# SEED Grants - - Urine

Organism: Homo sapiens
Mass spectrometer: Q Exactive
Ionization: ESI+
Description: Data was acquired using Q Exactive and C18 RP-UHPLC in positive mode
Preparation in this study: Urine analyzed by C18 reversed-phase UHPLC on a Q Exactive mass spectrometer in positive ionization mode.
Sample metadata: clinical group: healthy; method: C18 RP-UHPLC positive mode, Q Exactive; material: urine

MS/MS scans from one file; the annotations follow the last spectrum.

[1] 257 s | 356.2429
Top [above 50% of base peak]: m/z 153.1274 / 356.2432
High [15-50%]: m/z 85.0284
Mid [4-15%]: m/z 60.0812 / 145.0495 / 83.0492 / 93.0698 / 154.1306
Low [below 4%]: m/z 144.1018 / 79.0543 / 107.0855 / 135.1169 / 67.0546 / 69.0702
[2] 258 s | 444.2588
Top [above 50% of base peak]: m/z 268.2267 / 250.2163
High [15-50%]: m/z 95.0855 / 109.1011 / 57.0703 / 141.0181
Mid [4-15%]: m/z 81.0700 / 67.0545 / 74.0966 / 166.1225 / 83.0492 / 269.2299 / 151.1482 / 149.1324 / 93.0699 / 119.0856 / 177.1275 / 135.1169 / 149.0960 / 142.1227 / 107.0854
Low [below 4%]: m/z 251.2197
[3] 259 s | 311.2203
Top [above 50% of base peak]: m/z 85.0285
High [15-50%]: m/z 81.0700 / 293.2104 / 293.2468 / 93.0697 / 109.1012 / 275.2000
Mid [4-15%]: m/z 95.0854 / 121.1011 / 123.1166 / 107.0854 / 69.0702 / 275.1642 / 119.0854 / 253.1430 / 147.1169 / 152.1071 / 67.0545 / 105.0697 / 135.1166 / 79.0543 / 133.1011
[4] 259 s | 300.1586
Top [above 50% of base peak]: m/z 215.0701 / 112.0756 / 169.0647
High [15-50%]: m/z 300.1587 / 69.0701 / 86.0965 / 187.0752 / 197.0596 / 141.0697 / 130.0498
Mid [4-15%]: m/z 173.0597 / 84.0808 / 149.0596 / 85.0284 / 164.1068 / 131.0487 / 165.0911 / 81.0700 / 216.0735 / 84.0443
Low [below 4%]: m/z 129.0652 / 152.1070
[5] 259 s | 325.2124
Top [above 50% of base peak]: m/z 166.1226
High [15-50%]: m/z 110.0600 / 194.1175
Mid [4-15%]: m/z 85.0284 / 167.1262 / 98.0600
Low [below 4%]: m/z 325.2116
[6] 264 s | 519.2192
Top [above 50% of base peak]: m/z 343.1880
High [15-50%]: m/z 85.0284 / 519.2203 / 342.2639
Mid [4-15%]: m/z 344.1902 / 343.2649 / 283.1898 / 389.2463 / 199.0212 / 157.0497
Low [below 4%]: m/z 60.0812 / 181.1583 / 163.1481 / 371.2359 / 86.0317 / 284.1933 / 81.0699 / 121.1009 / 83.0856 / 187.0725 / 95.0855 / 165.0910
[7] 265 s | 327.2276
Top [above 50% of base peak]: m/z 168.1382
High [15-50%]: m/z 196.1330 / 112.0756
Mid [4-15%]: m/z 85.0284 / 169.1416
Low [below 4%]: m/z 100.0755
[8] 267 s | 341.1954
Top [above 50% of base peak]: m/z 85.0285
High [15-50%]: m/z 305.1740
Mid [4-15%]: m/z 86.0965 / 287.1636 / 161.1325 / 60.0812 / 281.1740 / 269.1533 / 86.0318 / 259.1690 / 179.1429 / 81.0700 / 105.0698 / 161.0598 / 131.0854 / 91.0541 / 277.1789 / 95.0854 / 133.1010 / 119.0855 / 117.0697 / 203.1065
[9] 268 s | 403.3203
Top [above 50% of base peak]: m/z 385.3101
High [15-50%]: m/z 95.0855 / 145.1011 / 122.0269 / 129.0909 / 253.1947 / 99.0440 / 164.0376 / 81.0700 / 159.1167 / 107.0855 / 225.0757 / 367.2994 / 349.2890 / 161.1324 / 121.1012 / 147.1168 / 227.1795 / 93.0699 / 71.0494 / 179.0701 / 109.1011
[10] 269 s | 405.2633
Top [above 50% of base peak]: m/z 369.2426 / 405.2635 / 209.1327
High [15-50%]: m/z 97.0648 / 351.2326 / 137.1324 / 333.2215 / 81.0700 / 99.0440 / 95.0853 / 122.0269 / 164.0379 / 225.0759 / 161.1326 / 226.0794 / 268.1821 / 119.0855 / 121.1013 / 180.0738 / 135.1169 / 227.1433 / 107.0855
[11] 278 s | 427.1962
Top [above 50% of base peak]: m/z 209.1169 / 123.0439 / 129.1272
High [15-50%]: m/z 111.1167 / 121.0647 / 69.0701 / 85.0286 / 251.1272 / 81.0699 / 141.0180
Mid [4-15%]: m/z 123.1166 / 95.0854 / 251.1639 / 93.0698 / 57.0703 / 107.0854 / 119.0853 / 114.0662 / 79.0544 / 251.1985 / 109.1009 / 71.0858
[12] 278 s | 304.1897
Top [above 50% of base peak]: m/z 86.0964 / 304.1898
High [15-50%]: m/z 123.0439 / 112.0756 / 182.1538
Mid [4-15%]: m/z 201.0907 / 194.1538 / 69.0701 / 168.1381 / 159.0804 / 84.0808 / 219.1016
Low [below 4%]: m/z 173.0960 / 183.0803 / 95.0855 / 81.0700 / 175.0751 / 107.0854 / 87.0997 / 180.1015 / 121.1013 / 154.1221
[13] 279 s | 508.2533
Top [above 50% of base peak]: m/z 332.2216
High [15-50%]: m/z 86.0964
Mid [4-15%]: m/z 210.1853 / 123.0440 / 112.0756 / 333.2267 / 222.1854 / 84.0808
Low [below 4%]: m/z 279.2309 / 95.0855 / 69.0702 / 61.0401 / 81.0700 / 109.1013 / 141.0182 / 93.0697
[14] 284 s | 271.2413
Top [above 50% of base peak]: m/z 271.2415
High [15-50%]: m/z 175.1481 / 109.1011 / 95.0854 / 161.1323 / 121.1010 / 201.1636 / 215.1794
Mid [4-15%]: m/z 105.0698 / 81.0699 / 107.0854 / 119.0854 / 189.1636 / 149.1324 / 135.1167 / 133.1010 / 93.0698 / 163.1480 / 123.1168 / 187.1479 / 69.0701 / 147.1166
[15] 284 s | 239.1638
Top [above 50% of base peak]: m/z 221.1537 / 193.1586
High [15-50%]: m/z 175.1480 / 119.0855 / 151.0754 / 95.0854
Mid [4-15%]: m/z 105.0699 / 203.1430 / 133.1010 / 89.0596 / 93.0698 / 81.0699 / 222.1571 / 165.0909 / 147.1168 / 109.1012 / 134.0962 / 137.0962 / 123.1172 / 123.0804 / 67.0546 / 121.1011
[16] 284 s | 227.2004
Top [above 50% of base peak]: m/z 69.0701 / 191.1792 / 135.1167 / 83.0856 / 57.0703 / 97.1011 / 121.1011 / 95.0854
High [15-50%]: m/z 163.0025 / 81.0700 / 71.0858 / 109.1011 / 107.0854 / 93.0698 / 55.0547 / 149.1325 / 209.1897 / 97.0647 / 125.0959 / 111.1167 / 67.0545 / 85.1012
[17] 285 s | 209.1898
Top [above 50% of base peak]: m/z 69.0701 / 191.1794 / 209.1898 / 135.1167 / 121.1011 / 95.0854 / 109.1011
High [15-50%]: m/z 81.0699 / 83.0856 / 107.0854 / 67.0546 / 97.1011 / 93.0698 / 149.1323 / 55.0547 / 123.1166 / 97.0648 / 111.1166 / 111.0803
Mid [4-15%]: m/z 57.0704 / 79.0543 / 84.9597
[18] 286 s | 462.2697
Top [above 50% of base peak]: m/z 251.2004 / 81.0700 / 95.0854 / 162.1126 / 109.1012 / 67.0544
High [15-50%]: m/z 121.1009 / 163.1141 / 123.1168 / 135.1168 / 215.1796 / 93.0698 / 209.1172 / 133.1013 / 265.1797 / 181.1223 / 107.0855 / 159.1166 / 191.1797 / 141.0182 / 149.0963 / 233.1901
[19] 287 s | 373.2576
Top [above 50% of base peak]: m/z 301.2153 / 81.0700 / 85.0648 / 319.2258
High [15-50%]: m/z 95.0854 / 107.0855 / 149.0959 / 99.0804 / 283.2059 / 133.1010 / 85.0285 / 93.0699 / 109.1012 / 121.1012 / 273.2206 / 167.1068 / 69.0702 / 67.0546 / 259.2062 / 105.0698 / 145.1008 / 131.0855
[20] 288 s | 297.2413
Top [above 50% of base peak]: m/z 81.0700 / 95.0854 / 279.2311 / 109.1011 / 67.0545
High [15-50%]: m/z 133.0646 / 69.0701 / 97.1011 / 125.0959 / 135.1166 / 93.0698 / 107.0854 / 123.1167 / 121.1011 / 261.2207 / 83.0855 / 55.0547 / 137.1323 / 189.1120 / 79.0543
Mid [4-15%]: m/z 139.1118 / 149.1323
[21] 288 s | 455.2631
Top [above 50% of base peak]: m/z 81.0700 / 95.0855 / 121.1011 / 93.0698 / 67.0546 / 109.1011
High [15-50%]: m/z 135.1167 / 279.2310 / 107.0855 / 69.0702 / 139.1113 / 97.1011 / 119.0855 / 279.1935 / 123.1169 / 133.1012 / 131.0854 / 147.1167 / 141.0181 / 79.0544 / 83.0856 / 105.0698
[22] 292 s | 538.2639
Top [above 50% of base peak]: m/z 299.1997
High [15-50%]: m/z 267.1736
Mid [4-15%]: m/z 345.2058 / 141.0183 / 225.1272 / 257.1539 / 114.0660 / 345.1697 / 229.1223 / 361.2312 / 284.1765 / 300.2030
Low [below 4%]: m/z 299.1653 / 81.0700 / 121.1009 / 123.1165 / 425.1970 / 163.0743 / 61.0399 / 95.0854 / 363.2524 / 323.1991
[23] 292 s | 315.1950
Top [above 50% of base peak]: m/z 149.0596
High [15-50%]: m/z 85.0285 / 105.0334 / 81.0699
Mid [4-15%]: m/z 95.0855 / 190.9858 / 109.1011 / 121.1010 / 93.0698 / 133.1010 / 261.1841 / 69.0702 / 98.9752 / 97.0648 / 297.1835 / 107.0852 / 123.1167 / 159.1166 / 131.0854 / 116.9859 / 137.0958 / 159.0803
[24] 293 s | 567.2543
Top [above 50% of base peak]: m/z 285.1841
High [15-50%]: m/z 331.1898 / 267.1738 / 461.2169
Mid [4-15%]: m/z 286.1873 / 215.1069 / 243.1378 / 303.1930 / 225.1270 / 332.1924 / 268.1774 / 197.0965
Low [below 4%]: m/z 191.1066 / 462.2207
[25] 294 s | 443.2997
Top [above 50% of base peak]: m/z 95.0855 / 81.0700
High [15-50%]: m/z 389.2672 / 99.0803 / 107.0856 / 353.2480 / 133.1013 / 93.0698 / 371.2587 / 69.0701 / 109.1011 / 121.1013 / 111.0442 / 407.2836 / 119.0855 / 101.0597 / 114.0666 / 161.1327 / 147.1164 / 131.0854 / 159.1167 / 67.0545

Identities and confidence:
1 (356.2429): Best ion formula, uncertain: C19H34NO5+.
2 (444.2588): Ion formula C22H38NO8+; adduct and structure open.
3 (311.2203): Ion formula C18H31O4+; adduct and structure open.
4 (300.1586): C18H22NO3+; most likely C18H21NO3 as [M+H]+. No structure assigned.
Possible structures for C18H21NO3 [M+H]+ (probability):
  O=C(C=CC=CC=Cc1ccc(O)c(O)c1)N1CCCCC1 (45%)
  O=C(CC=CC=Cc1ccc2c(c1)OCO2)N1CCCCC1 (9%)
  other (46%)
5 (325.2124): C17H29N2O4+; most likely C17H28N2O4 as [M+H]+. No structure assigned. Likely class: Carboxylic acids and derivatives.
6 (519.2192): C25H36NaO10+; most likely C25H36O10 as [M+Na]+. No structure assigned.
Possible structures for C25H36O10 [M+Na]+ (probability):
  alpha-CMBHC glucuronide, Cc1c(C)c2c(c(C)c1OC1OC(C(=O)O)C(O)C(O)C1O)CCC(C)(CCCC(C)C(=O)O)O2 (10%)
  other (90%)
7 (327.2276): Best ion formula, uncertain: C17H31N2O4+. Likely class: Carboxylic acids and derivatives.
8 (341.1954): Formula only (level 4): ion C18H29O6+; adduct uncertain.
9 (403.3203): Ion formula C26H43O3+; adduct and structure open. Likely class: Steroids and steroid derivatives.
10 (405.2633): Ion formula C24H37O5+; adduct and structure open. Likely class: Steroids and steroid derivatives.
11 (427.1962): C21H31O9+; most likely C21H30O9 as [M+H]+. No structure assigned.
12 (304.1897): Ion formula C18H26NO3+; adduct and structure open.
13 (508.2533): C26H38NO9+; most likely C26H37NO9 as [M+H]+. No structure assigned.
14 (271.2413): Ion formula C20H31+; adduct and structure open.
15 (239.1638): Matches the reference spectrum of 3,4-Dimethyl-5-pentyl-2-furanpropanoic acid. Formula C14H22O3, ion [M+H]+, structure Cc1c(CCC(=O)O)oc(CCCCC)c1C. Compound class: Lipids and lipid-like molecules > Fatty Acyls.
16 (227.2004): Ion formula C14H27O2+; adduct and structure open.
17 (209.1898): Ion formula C14H25O+; adduct and structure open. Likely class: Fatty Acyls. Possibly an in-source product of 16.
18 (462.2697): Ion formula C22H40NO9+; adduct and structure open.
19 (373.2576): C20H37O6+; most likely C20H36O6 as [M+H]+. No structure assigned.
20 (297.2413): Ion formula C18H33O3+; adduct and structure open.
21 (455.2631): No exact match. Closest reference: FA 18:2;O3 ([M+H-2H2O]+ 293.2111), shifted by +162.0528 (+C6H10O5). That gives C24H39O8+. The formula is firmer than the structure.
22 (538.2639): C27H40NO10+; most likely C27H36O10 as [M+NH4]+. No structure assigned.
23 (315.1950): Ion formula C20H27O3+; adduct and structure open.
24 (567.2543): Unassigned.
25 (443.2997): C24H43O7+ fits the precursor and fragments; [M+H]+ of C24H42O7. Structure not assigned.
